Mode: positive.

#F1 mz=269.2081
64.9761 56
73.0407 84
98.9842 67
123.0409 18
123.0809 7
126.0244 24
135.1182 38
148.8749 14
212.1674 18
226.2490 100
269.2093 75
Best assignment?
Unknown.

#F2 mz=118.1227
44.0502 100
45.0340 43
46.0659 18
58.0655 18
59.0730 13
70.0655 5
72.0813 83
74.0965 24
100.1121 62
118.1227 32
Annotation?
Putatively N,N-Diethylethanolamine (C6H15NO, [M+H]+): CCN(CC)CCO. Compound class: Organic nitrogen compounds > Organonitrogen compounds. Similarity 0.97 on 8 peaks.
Peak assignments: 44.0502 = C2H6N+ loss of C4H10O; 45.0340 = C2H5O+ loss of C4H11N; 46.0659 = C2H8N+ loss of C4H8O; 58.0655 = C3H8N+ loss of C3H8O; 70.0655 = C4H8N+ loss of C2H8O; 72.0813 = C4H10N+ loss of C2H6O; 74.0965 = C4H12N+ loss of C2H4O; 100.1121 = C6H14N+ loss of H2O; 118.1227 = C6H16NO+ precursor

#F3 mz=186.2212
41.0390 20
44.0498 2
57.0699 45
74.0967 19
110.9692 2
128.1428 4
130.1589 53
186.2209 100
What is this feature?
Tributylamine, C12H27N, [M+H]+, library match (level 2). SMILES CCCCN(CCCC)CCCC. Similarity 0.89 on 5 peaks.
Peak assignments: 57.0699 = C4H9+ (piece *CCCC); 74.0967 = C4H12N+; 128.1428 = C8H18N+ (piece *N(CCCC)CCCC); 130.1589 = C8H20N+ (piece *N(CCCC)CCCC); 186.2209 = C12H28N+ precursor

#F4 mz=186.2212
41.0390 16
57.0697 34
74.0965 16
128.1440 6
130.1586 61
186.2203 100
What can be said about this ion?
[M+H]+ of Tributylamine (C12H27N); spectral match. CCCCN(CCCC)CCCC. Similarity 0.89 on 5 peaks.
Peak assignments: 57.0697 = C4H9+ (piece *CCCC); 74.0965 = C4H12N+; 130.1586 = C8H20N+ (piece *N(CCCC)CCCC); 186.2203 = C12H28N+ precursor

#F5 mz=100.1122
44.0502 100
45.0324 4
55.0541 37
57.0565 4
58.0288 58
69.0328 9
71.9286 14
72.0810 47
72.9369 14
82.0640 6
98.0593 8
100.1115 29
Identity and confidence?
Ion C6H14N+, likely [M+H]+ of C6H13N; structure open.
Candidates for C6H13N [M+H]+, with the chance of each: CC1CCCCN1: 13%; Cyclohexylamine, NC1CCCCC1: 6%; 2,5-dimethylpyrrolidine, CC1CCC(C)N1: 3%; none of these: 78%
Peak assignments: 44.0502 = C2H6N+ loss of C4H8; 55.0541 = C4H7+ loss of C2H7N; 72.0810 = C4H10N+ loss of C2H4; 100.1115 = C6H14N+ precursor

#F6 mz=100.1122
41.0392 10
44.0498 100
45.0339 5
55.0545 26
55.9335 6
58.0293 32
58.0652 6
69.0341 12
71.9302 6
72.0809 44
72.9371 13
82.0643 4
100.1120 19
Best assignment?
Ion C6H14N+, likely [M+H]+ of C6H13N; structure open.
Candidates for C6H13N [M+H]+, with the chance of each: CC1CCCCN1: 13%; Cyclohexylamine, NC1CCCCC1: 6%; 2,5-dimethylpyrrolidine, CC1CCC(C)N1: 3%; none of these: 78%
Peak assignments: 41.0392 = C3H5+ loss of C3H9N; 44.0498 = C2H6N+ loss of C4H8; 55.0545 = C4H7+ loss of C2H7N; 58.0652 = C3H8N+ loss of C3H6; 72.0809 = C4H10N+ loss of C2H4; 100.1120 = C6H14N+ precursor

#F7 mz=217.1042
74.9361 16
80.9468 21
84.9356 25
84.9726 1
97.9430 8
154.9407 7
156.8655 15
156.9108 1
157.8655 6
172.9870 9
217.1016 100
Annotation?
No confident match or formula.

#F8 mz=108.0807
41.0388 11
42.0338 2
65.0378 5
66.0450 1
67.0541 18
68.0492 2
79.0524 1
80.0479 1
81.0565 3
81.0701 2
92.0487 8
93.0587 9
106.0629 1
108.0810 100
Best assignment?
Neutral formula C7H9N ([M+H]+); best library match 2,6-Dimethylpyridine, SMILES Cc1cccc(C)n1. Compound class: Organoheterocyclic compounds > Pyridines and derivatives. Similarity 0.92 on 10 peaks.
Peak assignments: 41.0388 = C3H5+ loss of C4H5N; 42.0338 = C2H4N+ loss of C5H6; 65.0378 = C5H5+ loss of C2H5N; 67.0541 = C5H7+ loss of C2H3N; 92.0487 = C6H6N+ loss of CH4; 108.0810 = C7H10N+ precursor

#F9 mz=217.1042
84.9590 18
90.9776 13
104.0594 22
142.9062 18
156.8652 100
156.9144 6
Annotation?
Unassigned.

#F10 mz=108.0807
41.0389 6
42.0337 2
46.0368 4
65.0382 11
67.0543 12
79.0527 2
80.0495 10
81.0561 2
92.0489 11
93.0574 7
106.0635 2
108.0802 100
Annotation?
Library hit: 2,6-Dimethylpyridine; C7H9N; [M+H]+; Cc1cccc(C)n1. (Organoheterocyclic compounds > Pyridines and derivatives). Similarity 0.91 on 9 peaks.
Peak assignments: 41.0389 = C3H5+ loss of C4H5N; 42.0337 = C2H4N+ loss of C5H6; 65.0382 = C5H5+ loss of C2H5N; 67.0543 = C5H7+ loss of C2H3N; 80.0495 = C5H6N+ loss of C2H4; 92.0489 = C6H6N+ loss of CH4; 93.0574 = C6H7N+•; 108.0802 = C7H10N+ precursor

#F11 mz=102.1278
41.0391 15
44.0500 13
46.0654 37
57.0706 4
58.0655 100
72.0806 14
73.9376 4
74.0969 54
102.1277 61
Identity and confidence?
Ion formula C6H16N+; adduct and structure open. Class: Organonitrogen compounds.
Peak assignments: 41.0391 = C3H5+ loss of C3H11N; 44.0500 = C2H6N+ loss of C4H10; 46.0654 = C2H8N+ loss of C4H8; 57.0706 = C4H9+ loss of C2H7N; 58.0655 = C3H8N+ loss of C3H8; 72.0806 = C4H10N+ loss of C2H6; 74.0969 = C4H12N+ loss of C2H4; 102.1277 = C6H16N+ precursor

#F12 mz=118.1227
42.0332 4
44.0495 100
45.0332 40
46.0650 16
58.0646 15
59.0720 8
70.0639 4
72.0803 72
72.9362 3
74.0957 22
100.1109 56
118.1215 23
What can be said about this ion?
N,N-Diethylethanolamine, C6H15NO, [M+H]+, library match (level 2). SMILES C(C)N(CC)CCO. Class: Organonitrogen compounds. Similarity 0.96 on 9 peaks.
Peak assignments: 44.0495 = C2H6N+ loss of C4H10O; 45.0332 = C2H5O+ loss of C4H11N; 46.0650 = C2H8N+ loss of C4H8O; 58.0646 = C3H8N+ loss of C3H8O; 72.0803 = C4H10N+ loss of C2H6O; 74.0957 = C4H12N+ loss of C2H4O; 100.1109 = C6H14N+ loss of H2O; 118.1215 = C6H16NO+ precursor

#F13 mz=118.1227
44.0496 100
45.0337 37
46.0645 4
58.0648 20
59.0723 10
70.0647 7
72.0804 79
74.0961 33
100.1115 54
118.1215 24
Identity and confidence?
Neutral formula C6H15NO ([M+H]+); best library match N,N-Diethylethanolamine, SMILES C(CO)N(CC)CC. Belongs to Organonitrogen compounds. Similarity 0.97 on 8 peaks.
Peak assignments: 44.0496 = C2H6N+ loss of C4H10O; 45.0337 = C2H5O+ loss of C4H11N; 46.0645 = C2H8N+ loss of C4H8O; 58.0648 = C3H8N+ loss of C3H8O; 70.0647 = C4H8N+ loss of C2H8O; 72.0804 = C4H10N+ loss of C2H6O; 74.0961 = C4H12N+ loss of C2H4O; 100.1115 = C6H14N+ loss of H2O; 118.1215 = C6H16NO+ precursor

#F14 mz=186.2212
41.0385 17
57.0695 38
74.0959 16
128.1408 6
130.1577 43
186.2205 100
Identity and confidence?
Ion formula C12H28N+; adduct and structure open. Class: Organonitrogen compounds.
Peak assignments: 41.0385 = C3H5+; 57.0695 = C4H9+; 74.0959 = C4H12N+; 130.1577 = C8H20N+ loss of C4H8; 186.2205 = C12H28N+ precursor

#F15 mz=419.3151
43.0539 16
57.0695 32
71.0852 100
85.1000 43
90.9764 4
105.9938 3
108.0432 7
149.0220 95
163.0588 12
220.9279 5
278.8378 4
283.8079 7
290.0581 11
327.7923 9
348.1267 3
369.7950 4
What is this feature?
C26H42O4, seen as [M+H]+. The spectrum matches Bis(3,5,5-trimethylhexyl) phthalate, CC(CCOC(=O)c1ccccc1C(=O)OCCC(C)CC(C)(C)C)CC(C)(C)C (MSI level 2). The spectrum does not separate it from Maxacalcitol (C=C1C(=CC=C2CCCC3(C)C2CCC3C(C)OCCC(C)(C)O)CC(O)CC1O). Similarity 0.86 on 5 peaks.
Peak assignments: 43.0539 = C3H7+; 57.0695 = C4H9+; 71.0852 = C5H11+; 85.1000 = C6H13+; 149.0220 = C8H5O3+

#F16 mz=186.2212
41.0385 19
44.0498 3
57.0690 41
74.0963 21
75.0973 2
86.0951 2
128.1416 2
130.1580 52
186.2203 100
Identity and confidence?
[M+H]+ of Tributylamine (C12H27N); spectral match. CCCCN(CCCC)CCCC. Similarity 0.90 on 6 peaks.
Peak assignments: 57.0690 = C4H9+ (piece *CCCC); 74.0963 = C4H12N+; 130.1580 = C8H20N+ (piece *N(CCCC)CCCC); 186.2203 = C12H28N+ precursor

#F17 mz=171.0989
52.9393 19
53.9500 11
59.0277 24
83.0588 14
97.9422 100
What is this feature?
Unassigned.

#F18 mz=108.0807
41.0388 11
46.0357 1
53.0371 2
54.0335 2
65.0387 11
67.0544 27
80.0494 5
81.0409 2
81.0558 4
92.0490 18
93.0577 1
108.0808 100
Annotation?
Level 3: C7H9N | [M+H]+ | 2,6-Dimethylpyridine or isomer | Cc1cccc(C)n1. Compound class: Organoheterocyclic compounds / Pyridines and derivatives. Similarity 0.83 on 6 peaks.
Peak assignments: 41.0388 = C3H5+ loss of C4H5N; 65.0387 = C5H5+ loss of C2H5N; 67.0544 = C5H7+ loss of C2H3N; 80.0494 = C5H6N+ loss of C2H4; 92.0490 = C6H6N+ loss of CH4; 108.0808 = C7H10N+ precursor

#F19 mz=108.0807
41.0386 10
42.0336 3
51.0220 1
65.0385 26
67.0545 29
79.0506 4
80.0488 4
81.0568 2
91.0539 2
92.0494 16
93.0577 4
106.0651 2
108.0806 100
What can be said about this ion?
C7H9N, seen as [M+H]+. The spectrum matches 2,6-Dimethylpyridine, Cc1cccc(C)n1 (MSI level 2). Class: Organoheterocyclic compounds / Pyridines and derivatives. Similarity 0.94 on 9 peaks.
Peak assignments: 41.0386 = C3H5+ loss of C4H5N; 42.0336 = C2H4N+ loss of C5H6; 65.0385 = C5H5+ loss of C2H5N; 67.0545 = C5H7+ loss of C2H3N; 80.0488 = C5H6N+ loss of C2H4; 92.0494 = C6H6N+ loss of CH4; 93.0577 = C6H7N+•; 108.0806 = C7H10N+ precursor

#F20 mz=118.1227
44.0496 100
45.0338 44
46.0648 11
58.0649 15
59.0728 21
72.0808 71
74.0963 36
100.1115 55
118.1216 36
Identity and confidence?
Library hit: N,N-Diethylethanolamine; C6H15NO; [M+H]+; CCN(CC)CCO. Compound class: Organonitrogen compounds. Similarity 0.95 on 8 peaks.
Peak assignments: 44.0496 = C2H6N+ loss of C4H10O; 45.0338 = C2H5O+ loss of C4H11N; 46.0648 = C2H8N+ loss of C4H8O; 58.0649 = C3H8N+ loss of C3H8O; 72.0808 = C4H10N+ loss of C2H6O; 74.0963 = C4H12N+ loss of C2H4O; 100.1115 = C6H14N+ loss of H2O; 118.1216 = C6H16NO+ precursor

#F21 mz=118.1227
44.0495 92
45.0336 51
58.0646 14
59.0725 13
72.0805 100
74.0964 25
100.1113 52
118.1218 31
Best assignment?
[M+H]+, C6H15NO, CCN(CC)CCO, N,N-Diethylethanolamine [level 2]. Belongs to Organonitrogen compounds. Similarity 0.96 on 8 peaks.
Peak assignments: 44.0495 = C2H6N+ loss of C4H10O; 45.0336 = C2H5O+ loss of C4H11N; 58.0646 = C3H8N+ loss of C3H8O; 72.0805 = C4H10N+ loss of C2H6O; 74.0964 = C4H12N+ loss of C2H4O; 100.1113 = C6H14N+ loss of H2O; 118.1218 = C6H16NO+ precursor

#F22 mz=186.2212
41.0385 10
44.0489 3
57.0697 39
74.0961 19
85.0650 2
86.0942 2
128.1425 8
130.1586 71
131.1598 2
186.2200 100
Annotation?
Ion formula C12H28N+; adduct and structure open. Class: Organonitrogen compounds.
Peak assignments: 41.0385 = C3H5+; 44.0489 = C2H6N+; 57.0697 = C4H9+; 74.0961 = C4H12N+; 128.1425 = C8H18N+ loss of C4H10; 130.1586 = C8H20N+ loss of C4H8; 186.2200 = C12H28N+ precursor

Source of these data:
Sample origin: Homo sapiens
Instrument: 6545 Q-TOF LC/MS
Study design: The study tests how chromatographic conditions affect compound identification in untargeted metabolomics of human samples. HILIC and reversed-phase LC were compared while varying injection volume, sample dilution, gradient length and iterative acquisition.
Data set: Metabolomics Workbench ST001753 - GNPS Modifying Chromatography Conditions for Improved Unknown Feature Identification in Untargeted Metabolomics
Tags: GNPS
MassIVE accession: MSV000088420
